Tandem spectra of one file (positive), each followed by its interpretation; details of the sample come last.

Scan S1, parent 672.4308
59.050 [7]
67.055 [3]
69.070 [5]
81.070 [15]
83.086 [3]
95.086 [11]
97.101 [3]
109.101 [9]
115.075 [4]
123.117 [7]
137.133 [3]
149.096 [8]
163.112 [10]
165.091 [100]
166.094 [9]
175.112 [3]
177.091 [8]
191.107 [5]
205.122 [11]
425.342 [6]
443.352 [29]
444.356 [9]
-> C35H62NO11+; most likely C35H58O11 as [M+NH4]+. No structure assigned. Eluted at 3.8 min.
Peak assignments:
  59.050 C3H7O+
  69.070 C5H9+
  81.070 C6H9+
  95.086 C7H11+
  109.101 C8H13+
  123.117 C9H15+
  149.096 C10H13O+
  163.112 C11H15O+
  165.091 C10H13O2+
  177.091 C11H13O2+
  191.107 C12H15O2+
  205.122 C13H17O2+
  443.352 C29H47O3+

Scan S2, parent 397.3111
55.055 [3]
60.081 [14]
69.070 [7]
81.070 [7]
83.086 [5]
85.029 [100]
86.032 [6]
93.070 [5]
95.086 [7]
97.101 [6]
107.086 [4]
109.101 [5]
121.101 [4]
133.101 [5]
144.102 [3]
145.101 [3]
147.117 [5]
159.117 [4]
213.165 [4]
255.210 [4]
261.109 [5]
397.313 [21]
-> Composition C27H41O2+; not identified further. Eluted at 3.8 min.
Peak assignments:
  69.070 C5H9+
  81.070 C6H9+
  83.086 C6H11+
  85.029 C4H5O2+
  93.070 C7H9+
  95.086 C7H11+
  97.101 C7H13+
  109.101 C8H13+
  121.101 C9H13+
  133.101 C10H13+
  147.117 C11H15+
  159.117 C12H15+
  213.165 C16H21+
  255.210 C19H27+
  397.313 precursor

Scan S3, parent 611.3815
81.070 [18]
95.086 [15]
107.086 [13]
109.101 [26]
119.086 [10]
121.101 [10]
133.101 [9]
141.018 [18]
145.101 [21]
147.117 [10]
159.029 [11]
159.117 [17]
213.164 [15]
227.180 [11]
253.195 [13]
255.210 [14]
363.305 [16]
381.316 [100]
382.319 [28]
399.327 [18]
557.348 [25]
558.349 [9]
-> Composition C33H55O10+; not identified further. Eluted at 3.1 min.
Peak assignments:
  81.070 C6H9+
  95.086 C7H11+
  107.086 C8H11+
  109.101 C8H13+
  119.086 C9H11+
  121.101 C9H13+
  133.101 C10H13+
  141.018 C6H5O4+
  145.101 C11H13+
  147.117 C11H15+
  159.029 C6H7O5+
  159.117 C12H15+
  213.164 C16H21+
  227.180 C17H23+
  253.195 C19H25+
  255.210 C19H27+
  381.316 C27H41O+
  399.327 C27H43O2+
  557.348 C33H49O7+

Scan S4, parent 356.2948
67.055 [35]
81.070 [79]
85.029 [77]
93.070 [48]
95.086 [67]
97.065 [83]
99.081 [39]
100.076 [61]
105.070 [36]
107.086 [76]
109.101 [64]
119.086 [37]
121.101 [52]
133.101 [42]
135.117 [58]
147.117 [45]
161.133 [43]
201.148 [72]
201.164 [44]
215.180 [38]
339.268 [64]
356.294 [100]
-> Composition C24H38NO+; not identified further. This ion alone may not settle the call. Eluted at 3.4 min.
Peak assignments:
  67.055 C5H7+
  81.070 C6H9+
  93.070 C7H9+
  95.086 C7H11+
  97.065 C6H9O+
  99.081 C6H11O+
  100.076 C5H10NO+
  105.070 C8H9+
  107.086 C8H11+
  109.101 C8H13+
  119.086 C9H11+
  121.101 C9H13+
  133.101 C10H13+
  135.117 C10H15+
  147.117 C11H15+
  161.133 C12H17+
  201.164 C15H21+
  215.180 C16H23+
  339.268 C24H35O+
  356.294 precursor

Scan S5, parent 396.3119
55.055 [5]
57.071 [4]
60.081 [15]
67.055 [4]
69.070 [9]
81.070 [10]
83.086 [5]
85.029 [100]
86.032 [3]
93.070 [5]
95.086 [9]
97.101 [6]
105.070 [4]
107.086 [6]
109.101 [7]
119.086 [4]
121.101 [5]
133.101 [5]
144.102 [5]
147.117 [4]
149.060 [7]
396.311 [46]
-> Composition C23H42NO4+; not identified further. Eluted at 3.8 min.
Peak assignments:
  55.055 C4H7+
  60.081 C3H10N+
  67.055 C5H7+
  69.070 C5H9+
  81.070 C6H9+
  83.086 C6H11+
  85.029 C4H5O2+
  93.070 C7H9+
  95.086 C7H11+
  97.101 C7H13+
  107.086 C8H11+
  109.101 C8H13+
  119.086 C9H11+
  121.101 C9H13+
  133.101 C10H13+
  144.102 C7H14NO2+
  149.060 C9H9O2+
  396.311 precursor

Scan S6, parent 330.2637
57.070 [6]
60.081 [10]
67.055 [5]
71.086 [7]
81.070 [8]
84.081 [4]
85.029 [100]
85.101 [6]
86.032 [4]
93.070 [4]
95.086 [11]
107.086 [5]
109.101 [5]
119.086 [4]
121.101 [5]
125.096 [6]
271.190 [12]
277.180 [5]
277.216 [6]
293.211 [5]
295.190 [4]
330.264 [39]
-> Fragments are those of a acylcarnitine. Mass fits CAR 11:0, C18H35NO4, as [M+H]+. Eluted at 3.2 min.
Peak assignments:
  57.070 C4H9+
  60.081 C3H10N+
  67.055 C5H7+
  71.086 C5H11+
  81.070 C6H9+
  84.081 C5H10N+
  85.029 C4H5O2+
  85.101 C6H13+
  93.070 C7H9+
  95.086 C7H11+
  107.086 C8H11+
  109.101 C8H13+
  121.101 C9H13+
  125.096 C8H13O+
  271.190 C15H27O4+
  277.216 C18H29O2+
  330.264 precursor

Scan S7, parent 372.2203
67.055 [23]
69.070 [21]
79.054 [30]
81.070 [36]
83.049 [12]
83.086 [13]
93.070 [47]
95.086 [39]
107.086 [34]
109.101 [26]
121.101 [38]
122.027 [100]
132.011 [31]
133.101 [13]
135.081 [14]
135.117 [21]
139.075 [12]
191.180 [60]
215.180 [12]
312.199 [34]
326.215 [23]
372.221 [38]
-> C19H34NO4S+; most likely C19H33NO4S as [M+H]+. No structure assigned. Eluted at 3.4 min.
Peak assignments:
  67.055 C5H7+
  69.070 C5H9+
  79.054 C6H7+
  81.070 C6H9+
  83.049 C5H7O+
  83.086 C6H11+
  93.070 C7H9+
  95.086 C7H11+
  107.086 C8H11+
  109.101 C8H13+
  121.101 C9H13+
  122.027 C3H8NO2S+
  132.011 C4H6NO2S+
  133.101 C10H13+
  135.081 C9H11O+
  135.117 C10H15+
  139.075 C8H11O2+
  191.180 C14H23+
  215.180 C16H23+
  312.199 C17H30NO2S+
  326.215 C18H32NO2S+
  372.221 precursor

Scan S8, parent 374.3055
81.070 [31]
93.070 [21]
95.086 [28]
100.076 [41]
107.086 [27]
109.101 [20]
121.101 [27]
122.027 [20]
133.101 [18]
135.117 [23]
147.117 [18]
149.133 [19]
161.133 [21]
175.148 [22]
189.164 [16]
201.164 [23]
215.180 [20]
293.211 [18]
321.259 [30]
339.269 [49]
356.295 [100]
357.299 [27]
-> Level 3: related to the [M+H-H2O]+ ion of ChenoDeoxyCholic acid, CC(CCC(=O)O)C1CCC2C3C(O)CC4CC(O)CCC4(C)C3CCC12C, with +HN -O (-0.9840 Da). That gives C24H40NO2+. The link is tentative. Eluted at 3.4 min.
Peak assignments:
  81.070 C6H9+
  93.070 C7H9+
  95.086 C7H11+
  100.076 C5H10NO+
  107.086 C8H11+
  109.101 C8H13+
  121.101 C9H13+
  133.101 C10H13+
  135.117 C10H15+
  147.117 C11H15+
  149.133 C11H17+
  161.133 C12H17+
  175.148 C13H19+
  189.164 C14H21+
  201.164 C15H21+
  215.180 C16H23+
  321.259 C24H33+
  339.269 C24H35O+
  356.295 C24H38NO+

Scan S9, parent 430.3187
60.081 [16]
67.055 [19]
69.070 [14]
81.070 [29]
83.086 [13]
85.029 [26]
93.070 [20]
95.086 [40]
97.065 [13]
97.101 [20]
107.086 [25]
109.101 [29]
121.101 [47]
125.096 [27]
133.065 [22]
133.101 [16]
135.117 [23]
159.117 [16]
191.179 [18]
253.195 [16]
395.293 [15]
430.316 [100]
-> [M+H]+ of CAR 16:1;O2, C23H43NO6 (rule-based lipid annotation). Eluted at 3.2 min.
Peak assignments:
  60.081 C3H10N+
  67.055 C5H7+
  69.070 C5H9+
  81.070 C6H9+
  83.086 C6H11+
  85.029 C4H5O2+
  93.070 C7H9+
  95.086 C7H11+
  97.065 C6H9O+
  97.101 C7H13+
  107.086 C8H11+
  109.101 C8H13+
  121.101 C9H13+
  125.096 C8H13O+
  133.065 C9H9O+
  133.101 C10H13+
  135.117 C10H15+
  159.117 C12H15+
  191.179 C14H23+
  430.316 precursor

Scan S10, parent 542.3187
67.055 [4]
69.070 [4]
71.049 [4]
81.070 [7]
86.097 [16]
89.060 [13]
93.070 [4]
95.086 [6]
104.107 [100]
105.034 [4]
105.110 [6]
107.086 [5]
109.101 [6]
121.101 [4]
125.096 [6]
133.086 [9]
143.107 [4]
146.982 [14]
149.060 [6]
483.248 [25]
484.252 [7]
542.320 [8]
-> Best formula C26H50NO7P as [M+Na]+; not identified further. Eluted at 3.9 min.
Peak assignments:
  67.055 C5H7+
  69.070 C5H9+
  81.070 C6H9+
  86.097 C5H12N+
  93.070 C7H9+
  95.086 C7H11+
  104.107 C5H14NO+
  105.034 C7H5O+
  107.086 C8H11+
  109.101 C8H13+
  121.101 C9H13+
  125.096 C8H13O+
  146.982 C2H5NaO4P+
  149.060 C9H9O2+
  483.248 C23H41NaO7P+
  542.320 precursor

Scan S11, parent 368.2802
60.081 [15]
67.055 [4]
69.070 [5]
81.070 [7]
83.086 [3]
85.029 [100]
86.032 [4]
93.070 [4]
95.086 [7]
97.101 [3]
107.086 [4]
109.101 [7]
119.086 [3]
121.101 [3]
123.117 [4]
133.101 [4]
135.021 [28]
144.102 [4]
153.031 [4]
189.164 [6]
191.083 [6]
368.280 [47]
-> Composition C21H38NO4+; not identified further. Eluted at 3.5 min.
Peak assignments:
  60.081 C3H10N+
  67.055 C5H7+
  69.070 C5H9+
  81.070 C6H9+
  85.029 C4H5O2+
  95.086 C7H11+
  109.101 C8H13+
  189.164 C14H21+
  368.280 precursor

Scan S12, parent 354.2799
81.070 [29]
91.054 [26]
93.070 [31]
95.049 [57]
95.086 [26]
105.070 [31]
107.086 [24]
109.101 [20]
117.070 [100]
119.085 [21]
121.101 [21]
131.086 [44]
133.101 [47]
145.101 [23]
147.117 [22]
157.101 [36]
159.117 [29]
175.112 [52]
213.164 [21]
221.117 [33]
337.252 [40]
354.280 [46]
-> Composition C24H36NO+; not identified further. This ion alone may not settle the call. Eluted at 3.0 min.
Peak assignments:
  81.070 C6H9+
  91.054 C7H7+
  93.070 C7H9+
  95.049 C6H7O+
  95.086 C7H11+
  105.070 C8H9+
  107.086 C8H11+
  109.101 C8H13+
  117.070 C9H9+
  119.085 C9H11+
  121.101 C9H13+
  131.086 C10H11+
  133.101 C10H13+
  145.101 C11H13+
  147.117 C11H15+
  157.101 C12H13+
  159.117 C12H15+
  175.112 C12H15O+
  213.164 C16H21+
  337.252 C24H33O+
  354.280 precursor

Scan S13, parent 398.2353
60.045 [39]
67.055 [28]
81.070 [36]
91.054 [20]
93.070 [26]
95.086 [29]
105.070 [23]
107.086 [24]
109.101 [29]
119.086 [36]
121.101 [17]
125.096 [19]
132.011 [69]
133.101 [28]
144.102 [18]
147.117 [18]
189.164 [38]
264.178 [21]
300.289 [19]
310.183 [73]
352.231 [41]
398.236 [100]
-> Best ion formula, uncertain: C21H36NO4S+. Eluted at 3.6 min.
Peak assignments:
  60.045 C2H6NO+
  67.055 C5H7+
  81.070 C6H9+
  91.054 C7H7+
  93.070 C7H9+
  95.086 C7H11+
  105.070 C8H9+
  107.086 C8H11+
  109.101 C8H13+
  119.086 C9H11+
  121.101 C9H13+
  125.096 C8H13O+
  132.011 C4H6NO2S+
  133.101 C10H13+
  144.102 C7H14NO2+
  147.117 C11H15+
  189.164 C14H21+
  264.178 C16H26NS+
  310.183 C17H28NO2S+
  352.231 C20H34NO2S+
  398.236 precursor

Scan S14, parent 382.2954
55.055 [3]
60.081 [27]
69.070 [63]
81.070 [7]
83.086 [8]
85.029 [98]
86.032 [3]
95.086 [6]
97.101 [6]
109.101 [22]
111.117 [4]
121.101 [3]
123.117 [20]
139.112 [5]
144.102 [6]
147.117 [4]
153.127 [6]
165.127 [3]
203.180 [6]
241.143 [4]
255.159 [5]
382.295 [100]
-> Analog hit: CAR 18:2 | [M+H]+ | delta -42.0470 | -C3H6. Ion C22H40NO4+, neutral C22H39NO4. Most simply C3H6 fewer (shorter chain), position undetermined. The link is tentative. Eluted at 3.5 min.
Peak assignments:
  55.055 C4H7+
  60.081 C3H10N+
  69.070 C5H9+
  81.070 C6H9+
  83.086 C6H11+
  85.029 C4H5O2+
  95.086 C7H11+
  97.101 C7H13+
  109.101 C8H13+
  111.117 C8H15+
  121.101 C9H13+
  123.117 C9H15+
  144.102 C7H14NO2+
  147.117 C11H15+
  203.180 C15H23+
  382.295 precursor

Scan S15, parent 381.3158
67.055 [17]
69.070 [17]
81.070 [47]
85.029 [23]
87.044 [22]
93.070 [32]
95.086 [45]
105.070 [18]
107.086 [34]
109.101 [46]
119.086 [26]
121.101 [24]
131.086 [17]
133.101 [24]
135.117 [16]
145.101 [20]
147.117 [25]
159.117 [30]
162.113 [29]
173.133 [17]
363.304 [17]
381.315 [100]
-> Composition C27H41O+; not identified further. Possibly formed in the source. Eluted at 3.4 min.
Peak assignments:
  67.055 C5H7+
  69.070 C5H9+
  81.070 C6H9+
  93.070 C7H9+
  95.086 C7H11+
  105.070 C8H9+
  107.086 C8H11+
  109.101 C8H13+
  119.086 C9H11+
  121.101 C9H13+
  131.086 C10H11+
  133.101 C10H13+
  135.117 C10H15+
  145.101 C11H13+
  147.117 C11H15+
  159.117 C12H15+
  173.133 C13H17+
  363.304 C27H39+
  381.315 precursor

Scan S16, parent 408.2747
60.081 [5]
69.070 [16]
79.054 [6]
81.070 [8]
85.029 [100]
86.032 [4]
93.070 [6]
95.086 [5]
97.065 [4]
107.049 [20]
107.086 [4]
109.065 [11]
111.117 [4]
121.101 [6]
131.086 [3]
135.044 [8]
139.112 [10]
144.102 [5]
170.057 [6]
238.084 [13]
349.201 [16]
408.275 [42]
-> Fragments are those of a acylcarnitine. Mass fits CAR 16:4;O, C23H37NO5, as [M+H]+. Eluted at 3.1 min.
Peak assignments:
  60.081 C3H10N+
  69.070 C5H9+
  79.054 C6H7+
  81.070 C6H9+
  85.029 C4H5O2+
  93.070 C7H9+
  95.086 C7H11+
  107.049 C7H7O+
  109.065 C7H9O+
  121.101 C9H13+
  135.044 C8H7O2+
  139.112 C9H15O+
  144.102 C7H14NO2+
  238.084 C12H14O5+•
  349.201 C20H29O5+
  408.275 precursor

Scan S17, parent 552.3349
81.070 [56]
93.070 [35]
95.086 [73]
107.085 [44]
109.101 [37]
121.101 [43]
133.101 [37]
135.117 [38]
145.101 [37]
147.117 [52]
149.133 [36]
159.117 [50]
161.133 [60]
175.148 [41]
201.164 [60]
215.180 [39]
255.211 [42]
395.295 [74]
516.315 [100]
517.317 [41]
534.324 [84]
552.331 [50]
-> Level 3: related to the [M+H]+ ion of Cys-UDCA, CC(CCC(=O)NC(CS)C(=O)O)C1CCC2C3C(O)CC4CC(O)CCC4(C)C3CCC12C, with +C3H4O (+56.0262 Da). Formula C30H49NO6S, [M+H]+. The scaffold is a hypothesis. Eluted at 3.2 min.
Peak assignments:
  81.070 C6H9+
  93.070 C7H9+
  95.086 C7H11+
  107.085 C8H11+
  109.101 C8H13+
  121.101 C9H13+
  133.101 C10H13+
  135.117 C10H15+
  145.101 C11H13+
  147.117 C11H15+
  149.133 C11H17+
  159.117 C12H15+
  161.133 C12H17+
  175.148 C13H19+
  201.164 C15H21+
  215.180 C16H23+
  255.211 C19H27+
  395.295 C27H39O2+
  516.315 C30H46NO4S+
  552.331 precursor

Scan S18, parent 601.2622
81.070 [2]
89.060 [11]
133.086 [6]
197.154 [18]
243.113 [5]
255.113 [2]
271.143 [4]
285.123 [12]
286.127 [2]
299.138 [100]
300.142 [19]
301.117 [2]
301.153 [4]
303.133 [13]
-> Composition C33H37N4O7+; not identified further. Eluted at 3.2 min.
Peak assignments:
  197.154 C12H21O2+
  243.113 C14H15N2O2+
  271.143 C16H19N2O2+
  285.123 C16H17N2O3+
  299.138 C17H19N2O3+
  303.133 C16H19N2O4+

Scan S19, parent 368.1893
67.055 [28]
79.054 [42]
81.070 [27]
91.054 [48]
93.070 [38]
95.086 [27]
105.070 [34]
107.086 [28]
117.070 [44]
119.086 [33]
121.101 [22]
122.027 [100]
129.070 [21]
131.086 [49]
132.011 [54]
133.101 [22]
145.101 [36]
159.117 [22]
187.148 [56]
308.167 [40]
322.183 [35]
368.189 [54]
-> C19H30NO4S+; most likely C19H29NO4S as [M+H]+. No structure assigned. Eluted at 3.1 min.
Peak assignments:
  67.055 C5H7+
  79.054 C6H7+
  81.070 C6H9+
  91.054 C7H7+
  93.070 C7H9+
  95.086 C7H11+
  105.070 C8H9+
  107.086 C8H11+
  117.070 C9H9+
  119.086 C9H11+
  121.101 C9H13+
  122.027 C3H8NO2S+
  129.070 C10H9+
  131.086 C10H11+
  132.011 C4H6NO2S+
  133.101 C10H13+
  145.101 C11H13+
  159.117 C12H15+
  187.148 C14H19+
  308.167 C17H26NO2S+
  322.183 C18H28NO2S+
  368.189 precursor

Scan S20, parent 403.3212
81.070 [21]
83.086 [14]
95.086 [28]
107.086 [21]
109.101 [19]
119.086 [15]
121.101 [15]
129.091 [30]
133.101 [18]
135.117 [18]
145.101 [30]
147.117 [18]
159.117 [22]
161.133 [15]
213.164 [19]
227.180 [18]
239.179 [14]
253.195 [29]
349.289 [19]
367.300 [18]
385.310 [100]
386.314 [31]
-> Composition C26H43O3+; not identified further. Likely class: Steroids and steroid derivatives. Eluted at 3.2 min.
Peak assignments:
  81.070 C6H9+
  83.086 C6H11+
  95.086 C7H11+
  107.086 C8H11+
  109.101 C8H13+
  119.086 C9H11+
  121.101 C9H13+
  129.091 C7H13O2+
  133.101 C10H13+
  135.117 C10H15+
  145.101 C11H13+
  147.117 C11H15+
  159.117 C12H15+
  161.133 C12H17+
  213.164 C16H21+
  227.180 C17H23+
  349.289 C26H37+
  367.300 C26H39O+
  385.310 C26H41O2+

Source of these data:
Organism or sample type: Homo sapiens
Instrument: Q Exactive
Study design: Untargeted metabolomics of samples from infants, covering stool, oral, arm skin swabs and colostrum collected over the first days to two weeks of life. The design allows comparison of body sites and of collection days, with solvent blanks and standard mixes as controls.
Material: feces
Extract: ethanol-water (9:1)
Time: day 6
Method: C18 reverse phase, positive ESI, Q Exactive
Tags: SEED, untargeted metabolomics, fecal
Accession: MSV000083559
